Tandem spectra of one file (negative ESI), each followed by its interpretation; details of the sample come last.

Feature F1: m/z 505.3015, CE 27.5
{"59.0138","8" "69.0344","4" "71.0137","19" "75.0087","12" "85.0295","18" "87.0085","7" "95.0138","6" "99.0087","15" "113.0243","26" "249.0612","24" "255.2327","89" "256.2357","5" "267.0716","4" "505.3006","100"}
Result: Ion formula C25H45O10-; adduct and structure open. Class: Fatty Acyls. Confidence 0.99.
Fragment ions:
505.3006: C25H45O10- precursor
255.2327: C16H31O2-
113.0243: C5H5O3-
99.0087: C4H3O3-
95.0138: C5H3O2-
87.0085: C3H3O3-
85.0295: C4H5O2-
75.0087: C2H3O3-
71.0137: C3H3O2-
69.0344: C4H5O-
59.0138: C2H3O2-

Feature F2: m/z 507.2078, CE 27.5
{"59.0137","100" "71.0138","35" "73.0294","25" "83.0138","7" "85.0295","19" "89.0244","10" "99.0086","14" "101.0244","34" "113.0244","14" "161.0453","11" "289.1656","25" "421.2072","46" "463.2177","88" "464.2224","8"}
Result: Likely formula C22H36O13 ([M-H]-, ion C22H35O13-). Confidence 0.93.
Fragment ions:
289.1656: C14H25O6-
161.0453: C6H9O5-
113.0244: C5H5O3-
101.0244: C4H5O3-
99.0086: C4H3O3-
89.0244: C3H5O3-
85.0295: C4H5O2-
83.0138: C4H3O2-
73.0294: C3H5O2-
71.0138: C3H3O2-
59.0137: C2H3O2-

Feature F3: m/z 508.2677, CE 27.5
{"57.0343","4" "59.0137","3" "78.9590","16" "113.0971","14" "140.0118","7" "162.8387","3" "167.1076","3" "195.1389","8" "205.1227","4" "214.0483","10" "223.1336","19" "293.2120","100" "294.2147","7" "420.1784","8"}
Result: No confident match or formula.

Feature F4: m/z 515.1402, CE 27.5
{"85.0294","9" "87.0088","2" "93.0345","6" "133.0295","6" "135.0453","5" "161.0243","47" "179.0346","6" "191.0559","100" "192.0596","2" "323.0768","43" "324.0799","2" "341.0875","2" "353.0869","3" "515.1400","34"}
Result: Ion formula C22H27O14-; adduct and structure open. Confidence 1.00.
Fragment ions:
515.1400: C22H27O14- precursor
191.0559: C7H11O6-
179.0346: C9H7O4-
161.0243: C9H5O3-
135.0453: C8H7O2-
133.0295: C8H5O2-
93.0345: C6H5O-
85.0294: C4H5O2-

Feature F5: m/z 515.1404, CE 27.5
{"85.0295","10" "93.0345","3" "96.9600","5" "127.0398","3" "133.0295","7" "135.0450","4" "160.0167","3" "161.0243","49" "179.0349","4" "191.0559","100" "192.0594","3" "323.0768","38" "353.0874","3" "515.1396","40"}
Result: Ion formula C22H27O14-; adduct and structure open. Confidence 1.00.
Fragment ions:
515.1396: C22H27O14- precursor
191.0559: C7H11O6-
161.0243: C9H5O3-
135.0450: C8H7O2-
133.0295: C8H5O2-
85.0295: C4H5O2-

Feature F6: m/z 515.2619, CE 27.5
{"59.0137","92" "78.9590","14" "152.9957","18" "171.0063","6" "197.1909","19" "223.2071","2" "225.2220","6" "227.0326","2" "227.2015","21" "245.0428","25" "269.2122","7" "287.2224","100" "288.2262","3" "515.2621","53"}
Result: Not annotated.

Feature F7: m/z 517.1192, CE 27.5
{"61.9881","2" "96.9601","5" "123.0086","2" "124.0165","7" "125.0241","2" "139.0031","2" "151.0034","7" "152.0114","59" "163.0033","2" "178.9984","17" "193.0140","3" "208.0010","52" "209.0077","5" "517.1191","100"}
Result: Likely formula C21H26O15 ([M-H]-, ion C21H25O15-). Confidence 0.98.
Fragment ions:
517.1191: C21H25O15- precursor
193.0140: C9H5O5-
152.0114: C7H4O4-•
124.0165: C6H4O3-•

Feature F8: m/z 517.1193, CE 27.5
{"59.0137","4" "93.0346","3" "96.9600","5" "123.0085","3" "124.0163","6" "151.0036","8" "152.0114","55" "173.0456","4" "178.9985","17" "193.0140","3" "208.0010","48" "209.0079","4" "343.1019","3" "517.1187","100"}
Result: Likely formula C21H26O15 ([M-H]-, ion C21H25O15-). Confidence 0.97.
Fragment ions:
517.1187: C21H25O15- precursor
193.0140: C9H5O5-
173.0456: C7H9O5-
152.0114: C7H4O4-•
124.0163: C6H4O3-•
93.0346: C6H5O-
59.0137: C2H3O2-

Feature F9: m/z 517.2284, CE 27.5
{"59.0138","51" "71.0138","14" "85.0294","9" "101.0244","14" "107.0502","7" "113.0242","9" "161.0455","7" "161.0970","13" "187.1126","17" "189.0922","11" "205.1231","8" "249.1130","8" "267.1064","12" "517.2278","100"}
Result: Likely formula C24H38O12 ([M-H]-, ion C24H37O12-). Confidence 0.98.
Fragment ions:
517.2278: C24H37O12- precursor
249.1130: C14H17O4-
205.1231: C13H17O2-
189.0922: C12H13O2-
187.1126: C13H15O-
161.0970: C11H13O-
161.0455: C6H9O5-
113.0242: C5H5O3-
107.0502: C7H7O-
101.0244: C4H5O3-
85.0294: C4H5O2-
71.0138: C3H3O2-
59.0138: C2H3O2-

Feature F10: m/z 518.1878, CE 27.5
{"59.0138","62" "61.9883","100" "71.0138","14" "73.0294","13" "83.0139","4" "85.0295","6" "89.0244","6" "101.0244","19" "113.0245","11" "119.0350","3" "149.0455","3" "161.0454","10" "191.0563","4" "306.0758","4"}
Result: Best ion formula, uncertain: C22H32NO13-. Confidence 0.83.
Fragment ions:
161.0454: C6H9O5-
113.0245: C5H5O3-
101.0244: C4H5O3-
89.0244: C3H5O3-
85.0295: C4H5O2-
83.0139: C4H3O2-
73.0294: C3H5O2-
71.0138: C3H3O2-
59.0138: C2H3O2-

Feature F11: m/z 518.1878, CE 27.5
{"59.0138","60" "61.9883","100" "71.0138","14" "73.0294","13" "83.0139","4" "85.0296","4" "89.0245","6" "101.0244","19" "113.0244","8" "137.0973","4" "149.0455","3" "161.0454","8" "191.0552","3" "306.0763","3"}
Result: Best ion formula, uncertain: C22H32NO13-. Confidence 0.83.
Fragment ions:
161.0454: C6H9O5-
113.0244: C5H5O3-
101.0244: C4H5O3-
89.0245: C3H5O3-
85.0296: C4H5O2-
73.0294: C3H5O2-
71.0138: C3H3O2-
59.0138: C2H3O2-

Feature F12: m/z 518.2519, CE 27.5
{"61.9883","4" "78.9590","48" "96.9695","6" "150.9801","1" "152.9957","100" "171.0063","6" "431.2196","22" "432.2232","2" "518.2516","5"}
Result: Lipid LPS 18:3 (C24H42NO9P, [M-H]-); chains and positions are not fixed. Confidence 0.94.
Fragment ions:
518.2516: C24H41NO9P- precursor
171.0063: C3H8O6P-
152.9957: C3H6O5P-
96.9695: H2O4P-
78.9590: O3P-

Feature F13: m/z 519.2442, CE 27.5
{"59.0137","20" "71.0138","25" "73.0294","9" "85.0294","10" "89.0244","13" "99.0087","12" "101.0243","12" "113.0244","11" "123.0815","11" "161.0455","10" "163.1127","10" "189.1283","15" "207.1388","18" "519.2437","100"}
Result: Likely formula C24H40O12 ([M-H]-, ion C24H39O12-). Confidence 0.99.
Fragment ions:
519.2437: C24H39O12- precursor
207.1388: C13H19O2-
189.1283: C13H17O-
163.1127: C11H15O-
161.0455: C6H9O5-
123.0815: C8H11O-
113.0244: C5H5O3-
101.0243: C4H5O3-
99.0087: C4H3O3-
89.0244: C3H5O3-
85.0294: C4H5O2-
73.0294: C3H5O2-
71.0138: C3H3O2-
59.0137: C2H3O2-

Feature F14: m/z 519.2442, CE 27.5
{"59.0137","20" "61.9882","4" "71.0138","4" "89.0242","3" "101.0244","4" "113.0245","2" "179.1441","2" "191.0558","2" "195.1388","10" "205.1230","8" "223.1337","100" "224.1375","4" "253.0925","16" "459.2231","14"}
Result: Ion formula C24H39O12-; adduct and structure open. Confidence 0.98.
Fragment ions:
223.1337: C13H19O3-
205.1230: C13H17O2-
195.1388: C12H19O2-
101.0244: C4H5O3-
71.0138: C3H3O2-
59.0137: C2H3O2-

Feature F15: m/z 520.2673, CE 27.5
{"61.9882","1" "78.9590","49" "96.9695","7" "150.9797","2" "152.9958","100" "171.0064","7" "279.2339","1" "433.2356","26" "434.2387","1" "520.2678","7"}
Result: Likely formula C24H44NO9P ([M-H]-, ion C24H43NO9P-). Confidence 1.00.
Fragment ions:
520.2678: C24H43NO9P- precursor
171.0064: C3H8O6P-
152.9958: C3H6O5P-
96.9695: H2O4P-
78.9590: O3P-

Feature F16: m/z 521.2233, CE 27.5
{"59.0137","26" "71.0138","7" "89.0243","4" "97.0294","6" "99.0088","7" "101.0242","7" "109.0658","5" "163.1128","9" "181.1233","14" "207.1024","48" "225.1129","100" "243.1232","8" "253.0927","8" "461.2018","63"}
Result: Ion formula C23H37O13-; adduct and structure open. Confidence 0.98.
Fragment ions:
253.0927: C9H17O8-
225.1129: C12H17O4-
207.1024: C12H15O3-
181.1233: C11H17O2-
163.1128: C11H15O-
109.0658: C7H9O-
101.0242: C4H5O3-
99.0088: C4H3O3-
97.0294: C5H5O2-
89.0243: C3H5O3-
71.0138: C3H3O2-
59.0137: C2H3O2-

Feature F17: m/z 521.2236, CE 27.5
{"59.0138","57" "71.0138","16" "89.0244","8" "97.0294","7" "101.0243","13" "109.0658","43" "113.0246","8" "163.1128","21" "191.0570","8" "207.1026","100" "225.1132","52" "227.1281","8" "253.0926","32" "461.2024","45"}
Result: Ion formula C23H37O13-; adduct and structure open. Confidence 0.98.
Fragment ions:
461.2024: C21H33O11- loss of C2H4O2
253.0926: C9H17O8-
225.1132: C12H17O4-
207.1026: C12H15O3-
191.0570: C7H11O6-
163.1128: C11H15O-
113.0246: C5H5O3-
109.0658: C7H9O-
101.0243: C4H5O3-
97.0294: C5H5O2-
89.0244: C3H5O3-
71.0138: C3H3O2-
59.0138: C2H3O2-

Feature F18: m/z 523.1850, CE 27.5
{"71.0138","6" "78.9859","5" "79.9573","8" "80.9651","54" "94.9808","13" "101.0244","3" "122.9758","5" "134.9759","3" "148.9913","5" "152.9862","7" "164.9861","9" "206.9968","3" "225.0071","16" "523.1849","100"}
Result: Likely formula C22H36O12S ([M-H]-, ion C22H35O12S-). Confidence 0.97.
Fragment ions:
523.1849: C22H35O12S- precursor
225.0071: C6H9O7S-
206.9968: C6H7O6S-
164.9861: C4H5O5S-
152.9862: C3H5O5S-
148.9913: C4H5O4S-
134.9759: C3H3O4S-
122.9758: C2H3O4S-
101.0244: C4H5O3-
94.9808: CH3O3S-
80.9651: HO3S-
78.9859: CH3O2S-
71.0138: C3H3O2-

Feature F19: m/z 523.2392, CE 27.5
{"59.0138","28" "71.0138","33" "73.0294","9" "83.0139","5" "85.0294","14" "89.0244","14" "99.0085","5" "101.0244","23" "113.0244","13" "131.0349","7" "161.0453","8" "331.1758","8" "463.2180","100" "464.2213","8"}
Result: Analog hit: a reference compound | CC12CCC(C(OC3OC(COC4OCC(O)(CO)C4O)C(O)C(O)C3O)C1)C(C)(C)O2 | [M+HCOO]- | delta +14.0157 | +CH2. Likely C22H38O11, observed as [M+HCOO]-. Likely change: one more CH2 (methylated form or homolog).
Fragment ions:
463.2180: C21H35O11- loss of C2H4O2
161.0453: C6H9O5-
131.0349: C5H7O4-
113.0244: C5H5O3-
101.0244: C4H5O3-
99.0085: C4H3O3-
89.0244: C3H5O3-
85.0294: C4H5O2-
83.0139: C4H3O2-
73.0294: C3H5O2-
71.0138: C3H3O2-
59.0138: C2H3O2-

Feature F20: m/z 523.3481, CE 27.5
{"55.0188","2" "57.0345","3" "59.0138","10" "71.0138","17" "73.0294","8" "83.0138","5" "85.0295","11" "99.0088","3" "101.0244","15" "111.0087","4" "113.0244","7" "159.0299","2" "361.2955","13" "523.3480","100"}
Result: Likely formula C26H52O10 ([M-H]-, ion C26H51O10-). Class: Fatty Acyls. Confidence 0.97.
Fragment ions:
523.3480: C26H51O10- precursor
159.0299: C6H7O5-
113.0244: C5H5O3-
111.0087: C5H3O3-
101.0244: C4H5O3-
99.0088: C4H3O3-
85.0295: C4H5O2-
83.0138: C4H3O2-
73.0294: C3H5O2-
71.0138: C3H3O2-
59.0138: C2H3O2-
57.0345: C3H5O-
55.0188: C3H3O-

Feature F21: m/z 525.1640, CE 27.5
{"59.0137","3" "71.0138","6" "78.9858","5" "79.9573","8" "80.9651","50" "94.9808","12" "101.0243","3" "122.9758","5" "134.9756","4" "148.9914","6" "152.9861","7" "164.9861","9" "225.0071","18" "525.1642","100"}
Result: Likely formula C21H34O13S ([M-H]-, ion C21H33O13S-). Confidence 0.99.
Fragment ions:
525.1642: C21H33O13S- precursor
225.0071: C6H9O7S-
164.9861: C4H5O5S-
152.9861: C3H5O5S-
148.9914: C4H5O4S-
134.9756: C3H3O4S-
122.9758: C2H3O4S-
101.0243: C4H5O3-
94.9808: CH3O3S-
80.9651: HO3S-
78.9858: CH3O2S-
71.0138: C3H3O2-
59.0137: C2H3O2-

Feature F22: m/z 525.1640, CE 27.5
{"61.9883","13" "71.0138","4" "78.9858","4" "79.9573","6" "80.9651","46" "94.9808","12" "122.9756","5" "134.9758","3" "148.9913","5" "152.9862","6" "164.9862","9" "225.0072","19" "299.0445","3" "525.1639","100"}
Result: Ion formula C21H33O13S-; adduct and structure open. Confidence 0.99.
Fragment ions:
525.1639: C21H33O13S- precursor
299.0445: C9H15O9S-
225.0072: C6H9O7S-
164.9862: C4H5O5S-
152.9862: C3H5O5S-
148.9913: C4H5O4S-
134.9758: C3H3O4S-
122.9756: C2H3O4S-
94.9808: CH3O3S-
80.9651: HO3S-
78.9858: CH3O2S-
71.0138: C3H3O2-

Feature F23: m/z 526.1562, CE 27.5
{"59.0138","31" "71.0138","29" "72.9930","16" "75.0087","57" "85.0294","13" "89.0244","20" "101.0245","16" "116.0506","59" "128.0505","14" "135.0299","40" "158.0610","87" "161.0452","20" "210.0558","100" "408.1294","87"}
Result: Ion formula C23H28NO13-; adduct and structure open. Confidence 0.93.
Fragment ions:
408.1294: C16H24O12-•
210.0558: C13H8NO2-
161.0452: C6H9O5-
158.0610: C10H8NO-
135.0299: C4H7O5-
128.0505: C9H6N-
116.0506: C8H6N-
101.0245: C4H5O3-
89.0244: C3H5O3-
85.0294: C4H5O2-
75.0087: C2H3O3-
72.9930: C2HO3-
71.0138: C3H3O2-
59.0138: C2H3O2-

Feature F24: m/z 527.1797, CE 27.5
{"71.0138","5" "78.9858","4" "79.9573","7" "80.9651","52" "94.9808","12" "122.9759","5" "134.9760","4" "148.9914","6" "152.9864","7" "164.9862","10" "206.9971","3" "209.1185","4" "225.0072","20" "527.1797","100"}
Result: Likely formula C21H36O13S ([M-H]-, ion C21H35O13S-). Confidence 0.98.
Fragment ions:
527.1797: C21H35O13S- precursor
225.0072: C6H9O7S-
209.1185: C12H17O3-
206.9971: C6H7O6S-
164.9862: C4H5O5S-
152.9864: C3H5O5S-
148.9914: C4H5O4S-
134.9760: C3H3O4S-
122.9759: C2H3O4S-
94.9808: CH3O3S-
80.9651: HO3S-
78.9858: CH3O2S-
71.0138: C3H3O2-

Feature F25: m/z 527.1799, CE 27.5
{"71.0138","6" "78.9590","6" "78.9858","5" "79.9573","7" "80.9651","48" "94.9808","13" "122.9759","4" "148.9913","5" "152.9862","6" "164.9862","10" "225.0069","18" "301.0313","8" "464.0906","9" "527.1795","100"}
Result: Likely formula C21H36O13S ([M-H]-, ion C21H35O13S-). Confidence 0.95.
Fragment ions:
527.1795: C21H35O13S- precursor
164.9862: C4H5O5S-
152.9862: C3H5O5S-
148.9913: C4H5O4S-
122.9759: C2H3O4S-
94.9808: CH3O3S-
80.9651: HO3S-
78.9858: CH3O2S-
71.0138: C3H3O2-

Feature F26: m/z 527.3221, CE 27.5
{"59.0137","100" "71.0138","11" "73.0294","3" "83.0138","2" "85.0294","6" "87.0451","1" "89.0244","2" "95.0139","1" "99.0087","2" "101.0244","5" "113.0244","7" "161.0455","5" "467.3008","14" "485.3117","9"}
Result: Level 3: related to the [M+HCOO]- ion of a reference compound, CC1(O)CC23CCC4C(C)(C)C(OC5OC(CO)C(O)C(O)C5O)CCC4(C)C2CCC1C3, with +CH2 (+14.0157 Da). Likely C27H46O7, observed as [M+HCOO]-. Likely change: one more CH2 (methylated form or homolog). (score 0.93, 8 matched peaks).
Fragment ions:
161.0455: C6H9O5-
113.0244: C5H5O3-
101.0244: C4H5O3-
85.0294: C4H5O2-
73.0294: C3H5O2-
71.0138: C3H3O2-
59.0137: C2H3O2-

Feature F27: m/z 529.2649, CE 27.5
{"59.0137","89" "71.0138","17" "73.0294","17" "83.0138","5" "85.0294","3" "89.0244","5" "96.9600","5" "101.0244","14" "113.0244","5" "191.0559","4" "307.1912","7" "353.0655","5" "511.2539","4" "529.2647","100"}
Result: Likely formula C26H42O11 ([M-H]-, ion C26H41O11-). Confidence 0.95.
Fragment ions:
529.2647: C26H41O11- precursor
113.0244: C5H5O3-
101.0244: C4H5O3-
89.0244: C3H5O3-
83.0138: C4H3O2-
73.0294: C3H5O2-
71.0138: C3H3O2-
59.0137: C2H3O2-

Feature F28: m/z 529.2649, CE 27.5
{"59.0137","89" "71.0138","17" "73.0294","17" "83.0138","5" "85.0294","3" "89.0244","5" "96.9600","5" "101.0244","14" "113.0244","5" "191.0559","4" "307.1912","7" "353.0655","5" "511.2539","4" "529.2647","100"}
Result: Likely formula C26H42O11 ([M-H]-, ion C26H41O11-). Confidence 0.95.
Fragment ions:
529.2647: C26H41O11- precursor
113.0244: C5H5O3-
101.0244: C4H5O3-
89.0244: C3H5O3-
83.0138: C4H3O2-
73.0294: C3H5O2-
71.0138: C3H3O2-
59.0137: C2H3O2-

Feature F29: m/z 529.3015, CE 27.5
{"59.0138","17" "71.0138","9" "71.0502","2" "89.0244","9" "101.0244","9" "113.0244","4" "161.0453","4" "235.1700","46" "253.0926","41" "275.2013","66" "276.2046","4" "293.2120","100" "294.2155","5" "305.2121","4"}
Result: Ion formula C27H45O10-; adduct and structure open. Confidence 1.00.
Fragment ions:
293.2120: C18H29O3-
253.0926: C9H17O8-
235.1700: C15H23O2-
113.0244: C5H5O3-
101.0244: C4H5O3-
89.0244: C3H5O3-
71.0138: C3H3O2-
59.0138: C2H3O2-

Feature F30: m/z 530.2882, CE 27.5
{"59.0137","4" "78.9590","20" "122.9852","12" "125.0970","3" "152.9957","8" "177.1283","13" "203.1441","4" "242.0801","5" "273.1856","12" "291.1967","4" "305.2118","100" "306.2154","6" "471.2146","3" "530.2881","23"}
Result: No confident match or formula.

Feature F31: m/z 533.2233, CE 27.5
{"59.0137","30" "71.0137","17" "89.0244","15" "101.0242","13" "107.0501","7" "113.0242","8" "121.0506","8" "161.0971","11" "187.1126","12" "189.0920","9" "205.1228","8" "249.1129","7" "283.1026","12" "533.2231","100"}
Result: Ion formula C24H37O13-; adduct and structure open. Confidence 0.99.
Fragment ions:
533.2231: C24H37O13- precursor
249.1129: C14H17O4-
189.0920: C12H13O2-
187.1126: C13H15O-
161.0971: C11H13O-
121.0506: C4H9O4-
113.0242: C5H5O3-
107.0501: C7H7O-
101.0242: C4H5O3-
89.0244: C3H5O3-
71.0137: C3H3O2-
59.0137: C2H3O2-

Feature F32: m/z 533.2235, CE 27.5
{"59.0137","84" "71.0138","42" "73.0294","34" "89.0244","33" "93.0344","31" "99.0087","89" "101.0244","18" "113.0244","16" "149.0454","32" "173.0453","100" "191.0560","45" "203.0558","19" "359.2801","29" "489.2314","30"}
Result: Ion formula C24H37O13-; adduct and structure open. Class: Prenol lipids. Confidence 1.00.
Fragment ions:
203.0558: C8H11O6-
191.0560: C7H11O6-
173.0453: C7H9O5-
149.0454: C5H9O5-
113.0244: C5H5O3-
101.0244: C4H5O3-
99.0087: C4H3O3-
93.0344: C6H5O-
89.0244: C3H5O3-
73.0294: C3H5O2-
71.0138: C3H3O2-
59.0137: C2H3O2-

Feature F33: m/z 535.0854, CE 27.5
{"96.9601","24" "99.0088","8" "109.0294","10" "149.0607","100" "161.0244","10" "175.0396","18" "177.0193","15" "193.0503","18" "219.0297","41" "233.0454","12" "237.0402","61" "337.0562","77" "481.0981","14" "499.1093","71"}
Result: Likely formula C21H24O14 ([M+Cl]-, ion C21H24ClO14-). Confidence 0.96.
Fragment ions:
499.1093: C21H23O14- loss of HCl
237.0402: C11H9O6-
233.0454: C12H9O5-
219.0297: C11H7O5-
193.0503: C10H9O4-
177.0193: C9H5O4-
175.0396: C10H7O3-
161.0244: C9H5O3-
149.0607: C9H9O2-
109.0294: C6H5O2-
99.0088: C4H3O3-

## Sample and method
Organism listed for the study: Calystegia hederacea
MS platform: Q Exactive
Study: Reference metabolome of Calystegia hederacea, several tissues, redundant spectra removed
